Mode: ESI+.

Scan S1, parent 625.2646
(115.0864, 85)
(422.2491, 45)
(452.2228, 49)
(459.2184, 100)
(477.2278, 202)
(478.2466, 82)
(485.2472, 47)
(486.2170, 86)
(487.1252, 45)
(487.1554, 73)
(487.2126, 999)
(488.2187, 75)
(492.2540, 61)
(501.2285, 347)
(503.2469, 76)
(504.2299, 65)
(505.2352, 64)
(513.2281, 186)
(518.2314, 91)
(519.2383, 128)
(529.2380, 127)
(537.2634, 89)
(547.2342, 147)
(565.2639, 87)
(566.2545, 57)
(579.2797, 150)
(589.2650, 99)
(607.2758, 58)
Likely formula C35H36N4O7 ([M+H]+, ion C35H37N4O7+). Likely class: Tetrapyrroles and derivatives. Estimated probability 0.93. Eluted at 20.3 min.
Peak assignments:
  m/z 547.2342 C33H31N4O4+ (loss of C2H6O3)
  m/z 518.2314 C34H32NO4+ (loss of CH5N3O3)
  m/z 492.2540 C33H34NO3+ (loss of C2H3N3O4)
  m/z 487.1554 C32H23O5+ (loss of C3H14N4O2)
  m/z 487.1252 C25H19N4O7+ (loss of C10H18)
  m/z 486.2170 C32H28N3O2+ (loss of C3H9NO5)
  m/z 459.2184 C30H27N4O+ (loss of C5H10O6)
  m/z 452.2228 C30H30NO3+ (loss of C5H7N3O4)
  m/z 115.0864 C5H11N2O+

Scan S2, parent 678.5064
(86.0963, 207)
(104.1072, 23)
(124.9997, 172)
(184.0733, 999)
Fragments are those of a phosphatidylcholine. Mass fits PC 28:0, C36H72NO8P, as [M+H]+. Eluted at 24.4 min.
Peak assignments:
  m/z 184.0733 C5H15NO4P+
  m/z 124.9997 C2H6O4P+
  m/z 86.0963 C5H12N+

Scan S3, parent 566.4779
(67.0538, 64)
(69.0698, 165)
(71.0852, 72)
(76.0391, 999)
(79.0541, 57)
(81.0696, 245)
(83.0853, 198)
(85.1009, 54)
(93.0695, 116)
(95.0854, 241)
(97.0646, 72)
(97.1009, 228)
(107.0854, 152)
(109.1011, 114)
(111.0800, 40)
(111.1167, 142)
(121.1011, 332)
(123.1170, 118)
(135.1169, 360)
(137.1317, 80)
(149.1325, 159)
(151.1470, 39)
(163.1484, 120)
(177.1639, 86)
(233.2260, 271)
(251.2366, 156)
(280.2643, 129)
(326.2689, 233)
Composition C34H64NO5+; not identified further. Likely class: Carboxylic acids and derivatives. Estimated probability 1.00. Eluted at 23.8 min.
Peak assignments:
  m/z 326.2689 C19H36NO3+
  m/z 251.2366 C17H31O+
  m/z 233.2260 C17H29+
  m/z 177.1639 C13H21+
  m/z 163.1484 C12H19+
  m/z 149.1325 C11H17+
  m/z 137.1317 C10H17+
  m/z 135.1169 C10H15+
  m/z 123.1170 C9H15+
  m/z 121.1011 C9H13+
  m/z 111.1167 C8H15+
  m/z 109.1011 C8H13+
  m/z 107.0854 C8H11+
  m/z 97.1009 C7H13+
  m/z 97.0646 C6H9O+
  m/z 95.0854 C7H11+
  m/z 93.0695 C7H9+
  m/z 85.1009 C6H13+
  m/z 83.0853 C6H11+
  m/z 81.0696 C6H9+
  m/z 79.0541 C6H7+
  m/z 76.0391 C2H6NO2+
  m/z 71.0852 C5H11+
  m/z 69.0698 C5H9+
  m/z 67.0538 C5H7+

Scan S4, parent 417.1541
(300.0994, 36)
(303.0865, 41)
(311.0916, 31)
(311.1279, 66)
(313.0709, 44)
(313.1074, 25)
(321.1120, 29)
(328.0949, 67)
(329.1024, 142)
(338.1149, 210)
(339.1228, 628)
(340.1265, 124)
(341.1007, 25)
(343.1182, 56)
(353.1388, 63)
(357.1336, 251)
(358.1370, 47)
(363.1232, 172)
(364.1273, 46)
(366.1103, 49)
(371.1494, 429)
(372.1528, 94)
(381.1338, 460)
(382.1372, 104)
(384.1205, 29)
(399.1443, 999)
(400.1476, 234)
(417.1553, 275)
Likely formula C22H24O8 ([M+H]+, ion C22H25O8+). Estimated probability 0.98. Eluted at 20.5 min.
Peak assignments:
  m/z 417.1553 precursor
  m/z 399.1443 C22H23O7+ (loss of H2O)
  m/z 381.1338 C22H21O6+ (loss of 2 H2O)
  m/z 371.1494 C21H23O6+ (loss of CH2O2)
  m/z 363.1232 C22H19O5+ (loss of 3 H2O)
  m/z 357.1336 C20H21O6+ (loss of C2H4O2)
  m/z 353.1388 C21H21O5+ (loss of CH2O2 + H2O)
  m/z 343.1182 C19H19O6+ (loss of C3H6O2)
  m/z 339.1228 C20H19O5+ (loss of C2H6O3)
  m/z 338.1149 C20H18O5+•
  m/z 329.1024 C18H17O6+ (loss of C4H8O2)
  m/z 313.0709 C17H13O6+ (loss of C5H12O2)
  m/z 311.1279 C19H19O4+ (loss of C3H6O4)
  m/z 303.0865 C16H15O6+ (loss of C6H10O2)

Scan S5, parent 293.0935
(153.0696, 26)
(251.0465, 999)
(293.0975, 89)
Likely formula C15H17O4P ([M+H]+, ion C15H18O4P+). Likely class: Organic phosphoric acids and derivatives. Estimated probability 0.99. Eluted at 20.5 min.
Peak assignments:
  m/z 251.0465 C12H12O4P+ (loss of C3H6)
Structure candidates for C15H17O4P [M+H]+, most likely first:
  Isopropyl diphenyl phosphate, CC(C)OP(=O)(Oc1ccccc1)Oc1ccccc1, p=17%
  something else, p=83%

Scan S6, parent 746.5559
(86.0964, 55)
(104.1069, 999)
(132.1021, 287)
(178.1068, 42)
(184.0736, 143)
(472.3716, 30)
Likely formula C44H75NO8 ([M+H]+, ion C44H76NO8+). Likely class: Glycerolipids. Estimated probability 0.90. Eluted at 20.6 min.
Peak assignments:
  m/z 184.0736 C9H12O4+•
  m/z 178.1068 C7H16NO4+
  m/z 132.1021 C6H14NO2+
  m/z 104.1069 C5H14NO+
  m/z 86.0964 C5H12N+

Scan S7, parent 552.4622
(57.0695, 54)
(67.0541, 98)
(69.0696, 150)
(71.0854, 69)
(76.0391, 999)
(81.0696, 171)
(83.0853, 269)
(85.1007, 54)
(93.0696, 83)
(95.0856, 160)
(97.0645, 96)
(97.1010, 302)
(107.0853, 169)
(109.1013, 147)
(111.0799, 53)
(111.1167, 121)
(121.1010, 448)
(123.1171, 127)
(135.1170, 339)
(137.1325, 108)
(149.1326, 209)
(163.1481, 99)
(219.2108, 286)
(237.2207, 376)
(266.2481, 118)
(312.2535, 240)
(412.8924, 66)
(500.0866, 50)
Composition C33H62NO5+; not identified further. Likely class: Carboxylic acids and derivatives. Estimated probability 0.97. Eluted at 23.5 min.
Peak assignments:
  m/z 312.2535 C18H34NO3+
  m/z 266.2481 C17H32NO+
  m/z 237.2207 C16H29O+
  m/z 219.2108 C16H27+
  m/z 163.1481 C12H19+
  m/z 149.1326 C11H17+
  m/z 137.1325 C10H17+
  m/z 135.1170 C10H15+
  m/z 123.1171 C9H15+
  m/z 121.1010 C9H13+
  m/z 111.1167 C8H15+
  m/z 111.0799 C7H11O+
  m/z 109.1013 C8H13+
  m/z 107.0853 C8H11+
  m/z 97.1010 C7H13+
  m/z 97.0645 C6H9O+
  m/z 95.0856 C7H11+
  m/z 93.0696 C7H9+
  m/z 85.1007 C6H13+
  m/z 83.0853 C6H11+
  m/z 81.0696 C6H9+
  m/z 76.0391 C2H6NO2+
  m/z 71.0854 C5H11+
  m/z 69.0696 C5H9+
  m/z 67.0541 C5H7+
  m/z 57.0695 C4H9+

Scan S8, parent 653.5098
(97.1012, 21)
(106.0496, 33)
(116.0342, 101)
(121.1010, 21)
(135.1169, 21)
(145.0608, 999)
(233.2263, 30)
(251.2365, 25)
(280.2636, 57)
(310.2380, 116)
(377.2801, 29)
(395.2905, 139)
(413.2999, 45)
Likely formula C37H68N2O7 ([M+H]+, ion C37H69N2O7+). Likely class: Carboxylic acids and derivatives. Estimated probability 1.00. Eluted at 23.2 min.
Peak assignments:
  m/z 413.2999 C22H41N2O5+
  m/z 395.2905 C22H39N2O4+
  m/z 310.2380 C18H32NO3+
  m/z 280.2636 C18H34NO+
  m/z 145.0608 C5H9N2O3+
  m/z 116.0342 C4H6NO3+
Structure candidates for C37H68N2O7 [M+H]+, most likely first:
  CC(C)CCCCCCCC=CCCC(=O)OC(CCCCCCCCCCCC(C)C)CC(=O)NCC(=O)NC(CO)C(=O)O, p=46%
  CCCCCC=CCCCCCCCC(=O)OC(CCCCCCCC)CCCCCCCC(=O)NCC(=O)NC(CO)C(=O)O, p=9%
  something else, p=45%

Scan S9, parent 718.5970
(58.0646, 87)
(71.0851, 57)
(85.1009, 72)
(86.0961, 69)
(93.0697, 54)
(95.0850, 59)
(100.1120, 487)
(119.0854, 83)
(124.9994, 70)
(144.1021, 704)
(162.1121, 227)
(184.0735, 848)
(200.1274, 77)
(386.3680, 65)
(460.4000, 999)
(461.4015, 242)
Precursor ion composition C44H80NO6+; no structure assigned. Eluted at 20.9 min.
Peak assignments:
  m/z 460.4000 C26H54NO5+
  m/z 200.1274 C10H18NO3+
  m/z 184.0735 C9H12O4+•
  m/z 162.1121 C7H16NO3+
  m/z 119.0854 C9H11+
  m/z 95.0850 C7H11+
  m/z 93.0697 C7H9+
  m/z 85.1009 C6H13+
  m/z 71.0851 C5H11+

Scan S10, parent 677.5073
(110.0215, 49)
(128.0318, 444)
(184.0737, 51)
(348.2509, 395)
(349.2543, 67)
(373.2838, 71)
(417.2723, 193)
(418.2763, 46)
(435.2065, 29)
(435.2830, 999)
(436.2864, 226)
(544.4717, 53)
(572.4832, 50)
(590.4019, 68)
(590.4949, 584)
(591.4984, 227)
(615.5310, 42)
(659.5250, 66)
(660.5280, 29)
Likely formula C37H70N2O7 ([M+Na]+, ion C37H70N2NaO7+). Likely class: Carboxylic acids and derivatives. Estimated probability 0.98. Eluted at 23.7 min.
Peak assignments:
  m/z 590.4019 C32H57NNaO7+ (loss of C5H13N)
  m/z 544.4717 C35H62NO3+ (loss of C2H8NNaO4)
  m/z 435.2830 C22H40N2NaO5+
  m/z 417.2723 C22H38N2NaO4+
  m/z 348.2509 C19H35NNaO3+
  m/z 128.0318 C3H7NNaO3+
  m/z 110.0215 C3H5NNaO2+
Structure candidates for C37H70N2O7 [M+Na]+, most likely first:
  CC(C)CCCCCCCCCCCC(=O)OC(CCCCCCCCCCCC(C)C)CC(=O)NCC(=O)NC(CO)C(=O)O, p=49%
  NAGlySer 15:0/17:0, CCCCCCCCCCCCCCC(=O)OC(CCCCCCCC)CCCCCCCC(=O)NCC(=O)NC(CO)C(=O)O, p=6%
  CCCC(C)CCCCCCCCCC(CC(=O)NCC(=O)NC(CO)C(=O)O)OC(=O)CCCCCCCCCCCC(C)C, p=5%
  something else, p=40%

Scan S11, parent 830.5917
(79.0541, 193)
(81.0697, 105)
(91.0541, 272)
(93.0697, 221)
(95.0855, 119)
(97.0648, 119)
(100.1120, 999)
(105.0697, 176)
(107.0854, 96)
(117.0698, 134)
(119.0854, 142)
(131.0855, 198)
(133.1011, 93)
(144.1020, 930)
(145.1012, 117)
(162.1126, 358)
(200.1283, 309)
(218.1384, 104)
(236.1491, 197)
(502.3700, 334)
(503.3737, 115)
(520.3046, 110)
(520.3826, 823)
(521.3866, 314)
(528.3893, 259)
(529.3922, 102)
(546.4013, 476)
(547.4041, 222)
[M+H]+ of DGTS 42:11, C52H79NO7 (rule-based lipid annotation). Eluted at 20.4 min.
Peak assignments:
  m/z 528.3893 C29H54NO7+
  m/z 520.3046 C32H42NO5+
  m/z 236.1491 C10H22NO5+
  m/z 218.1384 C10H20NO4+
  m/z 200.1283 C10H18NO3+
  m/z 162.1126 C7H16NO3+
  m/z 145.1012 C11H13+
  m/z 144.1020 C7H14NO2+
  m/z 133.1011 C10H13+
  m/z 131.0855 C10H11+
  m/z 119.0854 C9H11+
  m/z 117.0698 C9H9+
  m/z 107.0854 C8H11+
  m/z 105.0697 C8H9+
  m/z 100.1120 C6H14N+
  m/z 97.0648 C6H9O+
  m/z 95.0855 C7H11+
  m/z 93.0697 C7H9+
  m/z 91.0541 C7H7+
  m/z 81.0697 C6H9+
  m/z 79.0541 C6H7+

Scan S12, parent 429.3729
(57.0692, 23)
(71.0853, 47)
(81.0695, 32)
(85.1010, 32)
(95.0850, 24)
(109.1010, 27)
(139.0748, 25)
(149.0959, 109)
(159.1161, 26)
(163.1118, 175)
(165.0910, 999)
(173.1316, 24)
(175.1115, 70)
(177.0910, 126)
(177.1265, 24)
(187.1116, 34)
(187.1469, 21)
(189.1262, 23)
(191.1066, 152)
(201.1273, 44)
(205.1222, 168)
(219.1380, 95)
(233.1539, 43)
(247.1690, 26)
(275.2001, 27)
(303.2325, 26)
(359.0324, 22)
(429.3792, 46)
Composition C29H49O2+; not identified further. Likely class: Prenol lipids. Estimated probability 0.99. Eluted at 23.3 min.
Peak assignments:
  m/z 233.1539 C15H21O2+ (loss of C14H28)
  m/z 219.1380 C14H19O2+
  m/z 205.1222 C13H17O2+
  m/z 201.1273 C14H17O+
  m/z 191.1066 C12H15O2+
  m/z 177.0910 C11H13O2+
  m/z 175.1115 C12H15O+
  m/z 165.0910 C10H13O2+
  m/z 163.1118 C11H15O+
  m/z 149.0959 C10H13O+
  m/z 71.0853 C5H11+

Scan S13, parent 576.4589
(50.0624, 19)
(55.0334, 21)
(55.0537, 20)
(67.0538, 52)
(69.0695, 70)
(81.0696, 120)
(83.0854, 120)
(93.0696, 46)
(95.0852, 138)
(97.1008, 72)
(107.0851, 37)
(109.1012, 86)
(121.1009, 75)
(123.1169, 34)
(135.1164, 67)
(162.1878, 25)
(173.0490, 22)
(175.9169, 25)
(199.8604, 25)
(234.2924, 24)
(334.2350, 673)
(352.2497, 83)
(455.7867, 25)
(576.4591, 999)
Likely formula C33H63NO5 ([M+Na]+, ion C33H63NNaO5+). Likely class: Carboxylic acids and derivatives. Estimated probability 0.98. Eluted at 23.9 min.
Peak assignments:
  m/z 576.4591 precursor
  m/z 334.2350 C18H33NNaO3+
  m/z 135.1164 C10H15+
  m/z 123.1169 C9H15+
  m/z 121.1009 C9H13+
  m/z 109.1012 C8H13+
  m/z 107.0851 C8H11+
  m/z 97.1008 C7H13+
  m/z 95.0852 C7H11+
  m/z 93.0696 C7H9+
  m/z 83.0854 C6H11+
  m/z 81.0696 C6H9+
  m/z 69.0695 C5H9+
  m/z 67.0538 C5H7+
Structure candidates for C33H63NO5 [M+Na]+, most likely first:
  NAGly 15:0/16:0, CCCCCCCCCCCCCCC(=O)OC(CCCCCCCC)CCCCCCC(=O)NCC(=O)O, p=27%
  CC(C)CCCCCCCCCCCC(=O)OC(CCCCCCCCCCC(C)C)CC(=O)NCC(=O)O, p=7%
  something else, p=66%

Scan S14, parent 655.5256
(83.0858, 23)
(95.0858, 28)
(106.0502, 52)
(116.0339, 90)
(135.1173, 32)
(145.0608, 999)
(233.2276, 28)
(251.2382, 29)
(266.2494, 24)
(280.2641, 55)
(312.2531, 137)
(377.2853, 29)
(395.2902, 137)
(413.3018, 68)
Likely formula C37H70N2O7 ([M+H]+, ion C37H71N2O7+). Likely class: Carboxylic acids and derivatives. Estimated probability 0.98. Eluted at 23.7 min.
Peak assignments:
  m/z 413.3018 C22H41N2O5+
  m/z 395.2902 C22H39N2O4+
  m/z 312.2531 C18H34NO3+
  m/z 280.2641 C18H34NO+
  m/z 145.0608 C5H9N2O3+
  m/z 116.0339 C4H6NO3+
  m/z 106.0502 C3H8NO3+
Structure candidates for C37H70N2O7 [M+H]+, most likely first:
  CC(C)CCCCCCCCCCCC(=O)OC(CCCCCCCCCCCC(C)C)CC(=O)NCC(=O)NC(CO)C(=O)O, p=49%
  NAGlySer 15:0/17:0, CCCCCCCCCCCCCCC(=O)OC(CCCCCCCC)CCCCCCCC(=O)NCC(=O)NC(CO)C(=O)O, p=8%
  something else, p=43%

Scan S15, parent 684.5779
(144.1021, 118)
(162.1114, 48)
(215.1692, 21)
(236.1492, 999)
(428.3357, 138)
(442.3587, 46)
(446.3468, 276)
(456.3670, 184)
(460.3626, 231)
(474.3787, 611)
Level 3: DGTS 30:0 | C40H77NO7 | [M+H]+. Only the total of carbons and double bonds is known. Eluted at 23.8 min.
Peak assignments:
  m/z 474.3787 C26H52NO6+
  m/z 460.3626 C25H50NO6+
  m/z 456.3670 C26H50NO5+
  m/z 446.3468 C24H48NO6+
  m/z 428.3357 C24H46NO5+
  m/z 236.1492 C10H22NO5+
  m/z 162.1114 C7H16NO3+
  m/z 144.1021 C7H14NO2+

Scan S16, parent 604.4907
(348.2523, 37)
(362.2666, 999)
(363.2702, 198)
Likely formula C35H67NO5 ([M+Na]+, ion C35H67NNaO5+). Likely class: Carboxylic acids and derivatives. Another ion of the same compound would help confirm this. Estimated probability 0.92. Eluted at 22.3 min.
Peak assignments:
  m/z 362.2666 C20H37NNaO3+

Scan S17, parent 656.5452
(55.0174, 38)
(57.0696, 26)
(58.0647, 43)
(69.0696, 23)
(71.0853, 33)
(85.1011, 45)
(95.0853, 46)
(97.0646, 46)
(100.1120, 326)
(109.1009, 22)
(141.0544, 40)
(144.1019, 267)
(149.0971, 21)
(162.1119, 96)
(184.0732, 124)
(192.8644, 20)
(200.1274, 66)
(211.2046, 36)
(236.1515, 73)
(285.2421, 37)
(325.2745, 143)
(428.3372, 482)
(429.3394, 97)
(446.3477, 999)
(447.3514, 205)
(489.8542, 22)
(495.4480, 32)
Likely formula C38H73NO7 ([M+H]+, ion C38H74NO7+). Likely class: Glycerolipids. Estimated probability 0.97. Eluted at 20.6 min.
Peak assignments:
  m/z 446.3477 C24H48NO6+
  m/z 428.3372 C24H46NO5+
  m/z 325.2745 C20H37O3+
  m/z 200.1274 C10H18NO3+
  m/z 184.0732 C9H12O4+•
  m/z 162.1119 C7H16NO3+
  m/z 144.1019 C7H14NO2+
  m/z 100.1120 C6H14N+
  m/z 97.0646 C6H9O+
  m/z 95.0853 C7H11+
  m/z 85.1011 C6H13+
  m/z 58.0647 C3H8N+
Structure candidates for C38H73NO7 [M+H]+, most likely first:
  CCCCCCCCCCCCCC(=O)OCC(COCC(C[N+](C)(C)C)C(=O)[O-])OC(=O)CCCCCCCCCCCCC, p=16%
  something else, p=84%

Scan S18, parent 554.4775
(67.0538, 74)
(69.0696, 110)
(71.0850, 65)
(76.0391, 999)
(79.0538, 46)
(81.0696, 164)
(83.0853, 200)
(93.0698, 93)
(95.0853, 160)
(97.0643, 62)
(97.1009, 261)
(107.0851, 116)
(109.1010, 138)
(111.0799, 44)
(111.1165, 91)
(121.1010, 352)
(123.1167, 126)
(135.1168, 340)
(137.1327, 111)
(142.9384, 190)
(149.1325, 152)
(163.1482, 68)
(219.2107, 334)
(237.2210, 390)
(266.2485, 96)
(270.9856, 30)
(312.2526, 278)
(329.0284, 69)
Composition C33H64NO5+; not identified further. Likely class: Carboxylic acids and derivatives. Estimated probability 1.00. Eluted at 24.1 min.
Peak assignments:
  m/z 312.2526 C18H34NO3+
  m/z 266.2485 C17H32NO+
  m/z 237.2210 C16H29O+
  m/z 219.2107 C16H27+
  m/z 163.1482 C12H19+
  m/z 149.1325 C11H17+
  m/z 137.1327 C10H17+
  m/z 135.1168 C10H15+
  m/z 123.1167 C9H15+
  m/z 121.1010 C9H13+
  m/z 111.1165 C8H15+
  m/z 111.0799 C7H11O+
  m/z 109.1010 C8H13+
  m/z 107.0851 C8H11+
  m/z 97.1009 C7H13+
  m/z 97.0643 C6H9O+
  m/z 95.0853 C7H11+
  m/z 93.0698 C7H9+
  m/z 83.0853 C6H11+
  m/z 81.0696 C6H9+
  m/z 79.0538 C6H7+
  m/z 76.0391 C2H6NO2+
  m/z 71.0850 C5H11+
  m/z 69.0696 C5H9+
  m/z 67.0538 C5H7+

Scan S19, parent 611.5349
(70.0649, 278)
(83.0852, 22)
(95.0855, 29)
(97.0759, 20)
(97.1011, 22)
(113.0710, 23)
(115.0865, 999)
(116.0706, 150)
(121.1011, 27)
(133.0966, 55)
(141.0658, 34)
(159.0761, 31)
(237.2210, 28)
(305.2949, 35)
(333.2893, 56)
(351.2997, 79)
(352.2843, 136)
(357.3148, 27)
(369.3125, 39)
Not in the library, but it fragments like a known compound (CCCCCCCCCCCCCCC(=O)OC(CCCCCCC)CCCCCCC(=O)NC(CCCN)C(=O)O) offset by +14.0157 = +CH2. So [M+H]+ of C36H70N2O5. The formula is firmer than the structure. Eluted at 20.5 min.
Peak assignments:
  m/z 352.2843 C21H38NO3+
  m/z 351.2997 C21H39N2O2+
  m/z 333.2893 C21H37N2O+
  m/z 237.2210 C16H29O+
  m/z 159.0761 C6H11N2O3+
  m/z 141.0658 C6H9N2O2+
  m/z 133.0966 C5H13N2O2+
  m/z 116.0706 C5H10NO2+
  m/z 115.0865 C5H11N2O+
  m/z 70.0649 C4H8N+

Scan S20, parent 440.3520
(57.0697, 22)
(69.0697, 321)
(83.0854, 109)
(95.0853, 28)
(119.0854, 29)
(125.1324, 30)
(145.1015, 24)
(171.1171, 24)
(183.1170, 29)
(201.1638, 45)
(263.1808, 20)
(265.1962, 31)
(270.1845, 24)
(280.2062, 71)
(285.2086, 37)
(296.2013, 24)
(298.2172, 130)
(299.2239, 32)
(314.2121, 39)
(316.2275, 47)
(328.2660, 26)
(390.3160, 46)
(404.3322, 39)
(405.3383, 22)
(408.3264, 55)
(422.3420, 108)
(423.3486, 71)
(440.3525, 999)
Composition C29H46NO2+; not identified further. Estimated probability 0.93. Eluted at 21.6 min.
Peak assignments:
  m/z 440.3525 precursor
  m/z 423.3486 C29H45NO+•
  m/z 422.3420 C29H44NO+ (loss of H2O)
  m/z 408.3264 C28H42NO+ (loss of CH4O)
  m/z 404.3322 C29H42N+ (loss of 2 H2O)
  m/z 390.3160 C28H40N+ (loss of CH6O2)
  m/z 316.2275 C20H30NO2+ (loss of C9H16)
  m/z 314.2121 C20H28NO2+ (loss of C9H18)
  m/z 299.2239 C20H29NO+•
  m/z 298.2172 C20H28NO+ (loss of C9H18O)
  m/z 296.2013 C20H26NO+ (loss of C9H20O)
  m/z 285.2086 C19H27NO+•
  m/z 280.2062 C20H26N+ (loss of C9H20O2)
  m/z 270.1845 C18H24NO+ (loss of C11H22O)
  m/z 201.1638 C15H21+
  m/z 183.1170 C14H15+
  m/z 171.1171 C13H15+
  m/z 145.1015 C11H13+
  m/z 125.1324 C9H17+
  m/z 119.0854 C9H11+
  m/z 95.0853 C7H11+
  m/z 83.0854 C6H11+
  m/z 69.0697 C5H9+
  m/z 57.0697 C4H9+

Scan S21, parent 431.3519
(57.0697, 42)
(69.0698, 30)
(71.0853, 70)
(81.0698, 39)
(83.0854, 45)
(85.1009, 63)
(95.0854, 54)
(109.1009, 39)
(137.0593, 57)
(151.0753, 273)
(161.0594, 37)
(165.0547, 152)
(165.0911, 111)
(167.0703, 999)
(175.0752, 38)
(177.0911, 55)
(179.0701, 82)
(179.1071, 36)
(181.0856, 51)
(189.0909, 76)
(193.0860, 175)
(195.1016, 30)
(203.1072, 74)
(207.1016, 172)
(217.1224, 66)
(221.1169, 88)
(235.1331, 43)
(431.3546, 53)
Composition C28H47O3+; not identified further. Likely class: Prenol lipids. Estimated probability 0.99. Eluted at 23.4 min.
Peak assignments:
  m/z 431.3546 precursor
  m/z 235.1331 C14H19O3+ (loss of C14H28)
  m/z 221.1169 C13H17O3+
  m/z 217.1224 C14H17O2+
  m/z 207.1016 C12H15O3+
  m/z 203.1072 C13H15O2+
  m/z 193.0860 C11H13O3+
  m/z 189.0909 C12H13O2+
  m/z 181.0856 C10H13O3+
  m/z 179.0701 C10H11O3+
  m/z 177.0911 C11H13O2+
  m/z 167.0703 C9H11O3+
  m/z 165.0911 C10H13O2+
  m/z 165.0547 C9H9O3+
  m/z 151.0753 C9H11O2+
  m/z 137.0593 C8H9O2+
  m/z 95.0854 C7H11+
  m/z 85.1009 C6H13+
  m/z 83.0854 C6H11+
  m/z 71.0853 C5H11+
  m/z 57.0697 C4H9+

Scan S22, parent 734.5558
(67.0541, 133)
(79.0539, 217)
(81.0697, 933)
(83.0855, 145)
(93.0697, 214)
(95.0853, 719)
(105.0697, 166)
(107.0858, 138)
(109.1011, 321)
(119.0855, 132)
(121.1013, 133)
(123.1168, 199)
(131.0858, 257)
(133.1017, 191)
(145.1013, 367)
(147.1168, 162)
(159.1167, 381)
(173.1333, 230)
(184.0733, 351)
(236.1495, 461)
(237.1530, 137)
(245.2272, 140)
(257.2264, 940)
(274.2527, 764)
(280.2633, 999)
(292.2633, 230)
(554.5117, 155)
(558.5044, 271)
Best formula C43H75NO8 as [M+H]+; not identified further. Eluted at 22.6 min.
Peak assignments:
  m/z 558.5044 C40H64N+ (loss of C3H12O8)
  m/z 292.2633 C19H34NO+
  m/z 280.2633 C18H34NO+
  m/z 274.2527 C19H32N+
  m/z 257.2264 C19H29+
  m/z 245.2272 C18H29+
  m/z 236.1495 C10H22NO5+
  m/z 184.0733 C9H12O4+•
  m/z 173.1333 C13H17+
  m/z 159.1167 C12H15+
  m/z 147.1168 C11H15+
  m/z 145.1013 C11H13+
  m/z 133.1017 C10H13+
  m/z 131.0858 C10H11+
  m/z 123.1168 C9H15+
  m/z 121.1013 C9H13+
  m/z 119.0855 C9H11+
  m/z 109.1011 C8H13+
  m/z 107.0858 C8H11+
  m/z 105.0697 C8H9+
  m/z 95.0853 C7H11+
  m/z 93.0697 C7H9+
  m/z 83.0855 C6H11+
  m/z 81.0697 C6H9+
  m/z 79.0539 C6H7+
  m/z 67.0541 C5H7+

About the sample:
Source given for the study: environmental samples
Acquired on: Q Exactive
Preparation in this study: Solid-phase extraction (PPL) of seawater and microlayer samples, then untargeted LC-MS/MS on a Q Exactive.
This injection: material: total organic matter; setting: seaspray mesocosm; extract: solid-phase extraction (PPL)
Data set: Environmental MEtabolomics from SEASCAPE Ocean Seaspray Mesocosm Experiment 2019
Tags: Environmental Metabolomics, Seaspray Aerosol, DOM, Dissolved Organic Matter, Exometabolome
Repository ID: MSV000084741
